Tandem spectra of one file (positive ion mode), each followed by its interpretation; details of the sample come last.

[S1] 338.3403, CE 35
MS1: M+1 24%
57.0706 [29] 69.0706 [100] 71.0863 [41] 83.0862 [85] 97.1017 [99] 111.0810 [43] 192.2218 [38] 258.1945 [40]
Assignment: Composition C22H44NO+; not identified further. RT 1.2 min.
Fragment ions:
111.0810: C7H11O+
97.1017: C7H13+
83.0862: C6H11+
71.0863: C5H11+
69.0706: C5H9+
57.0706: C4H9+

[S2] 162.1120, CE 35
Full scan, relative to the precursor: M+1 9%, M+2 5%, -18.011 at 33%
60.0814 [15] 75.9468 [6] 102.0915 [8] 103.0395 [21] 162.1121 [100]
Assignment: Composition C7H16NO3+; not identified further. RT 1.3 min.
Fragment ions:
162.1121: precursor
103.0395: C4H7O3+ loss of C3H9N
102.0915: C5H12NO+ loss of C2H4O2
60.0814: C3H10N+

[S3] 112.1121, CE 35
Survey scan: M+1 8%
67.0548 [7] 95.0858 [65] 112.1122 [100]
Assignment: Composition C7H14N+; not identified further. RT 1.3 min.
Fragment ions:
112.1122: precursor
95.0858: C7H11+ loss of NH3
67.0548: C5H7+ loss of C2H7N

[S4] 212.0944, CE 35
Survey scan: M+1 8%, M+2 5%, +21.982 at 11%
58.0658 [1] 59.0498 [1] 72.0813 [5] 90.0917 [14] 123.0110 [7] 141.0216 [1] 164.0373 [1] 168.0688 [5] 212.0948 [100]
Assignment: Composition C7H18NO4S+; not identified further. RT 1.3 min.
Fragment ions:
212.0948: precursor
168.0688: C5H14NO3S+ loss of C2H4O
164.0373: C5H10NO3S+ loss of C2H8O
141.0216: C3H9O4S+ loss of C4H9N
123.0110: C3H7O3S+ loss of C4H11NO
90.0917: C4H12NO+
72.0813: C4H10N+
59.0498: C3H7O+
58.0658: C3H8N+

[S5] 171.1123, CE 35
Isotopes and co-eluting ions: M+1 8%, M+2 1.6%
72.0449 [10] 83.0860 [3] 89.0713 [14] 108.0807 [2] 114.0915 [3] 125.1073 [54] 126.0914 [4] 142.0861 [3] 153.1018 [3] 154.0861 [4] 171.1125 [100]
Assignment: Composition C8H15N2O2+; not identified further. RT 1.3 min.
Fragment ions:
171.1125: precursor
154.0861: C8H12NO2+ loss of NH3
153.1018: C8H13N2O+ loss of H2O
142.0861: C7H12NO2+ loss of CH3N
126.0914: C7H12NO+ loss of CH3NO
125.1073: C7H13N2+ loss of CH2O2
114.0915: C6H12NO+ loss of C2H3NO
108.0807: C7H10N+ loss of CH5NO2
89.0713: C3H9N2O+ loss of C5H6O
83.0860: C6H11+ loss of C2H4N2O2
72.0449: C3H6NO+ loss of C5H9NO

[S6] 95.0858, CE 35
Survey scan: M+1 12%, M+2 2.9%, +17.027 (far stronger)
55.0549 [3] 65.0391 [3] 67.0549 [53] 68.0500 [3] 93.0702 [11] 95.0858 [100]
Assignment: Composition C7H11+; not identified further. RT 1.4 min.
Fragment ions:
95.0858: precursor
67.0549: C5H7+ loss of C2H4
65.0391: C5H5+ loss of C2H6
55.0549: C4H7+ loss of C3H4

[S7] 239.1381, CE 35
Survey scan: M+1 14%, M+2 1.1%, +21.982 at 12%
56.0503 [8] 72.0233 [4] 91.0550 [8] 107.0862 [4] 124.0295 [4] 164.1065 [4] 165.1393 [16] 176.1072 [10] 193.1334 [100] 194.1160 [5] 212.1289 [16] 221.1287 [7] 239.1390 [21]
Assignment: Composition C12H19N2O3+; not identified further. RT 1.4 min.
Fragment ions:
239.1390: precursor
221.1287: C12H17N2O2+ loss of H2O
212.1289: C11H18NO3+ loss of HCN
193.1334: C11H17N2O+ loss of CH2O2
176.1072: C11H14NO+ loss of CH5NO2
165.1393: C10H17N2+ loss of C2H2O3
164.1065: C10H14NO+ loss of C2H5NO2
107.0862: C8H11+
91.0550: C7H7+
56.0503: C3H6N+
Structure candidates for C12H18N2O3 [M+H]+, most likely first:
O=C(O)C1C2CNCC(C2)C2CCCC(=O)N21: 0.04
2-amino-6-(2-formyl-5-methylpyrrol-1-yl)hexanoic acid, Cc1ccc(C=O)n1CCCCC(N)C(=O)O (in silico): 0.04
O=C(O)C1CC2(CN1)CC1(CCCC1)NC2=O: 0.03
other: 0.89

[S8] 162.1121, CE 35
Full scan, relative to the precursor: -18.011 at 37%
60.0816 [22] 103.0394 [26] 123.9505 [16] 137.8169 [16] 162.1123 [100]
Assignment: Composition C7H16NO3+; not identified further. RT 1.7 min.
Fragment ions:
162.1123: precursor
103.0394: C4H7O3+ loss of C3H9N
60.0816: C3H10N+

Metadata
Sample origin: Mus musculus
Mass spectrometer: Thermo Q Exactive Orbitrap
Run details: genotype: Akita (diabetic dam); material: placenta; method: HILIC, polarity switching, 13C-glucose tracing; chromatography: HILIC; SeQuant ZIC-HILIC (150 x 2.1mm,5um)
Data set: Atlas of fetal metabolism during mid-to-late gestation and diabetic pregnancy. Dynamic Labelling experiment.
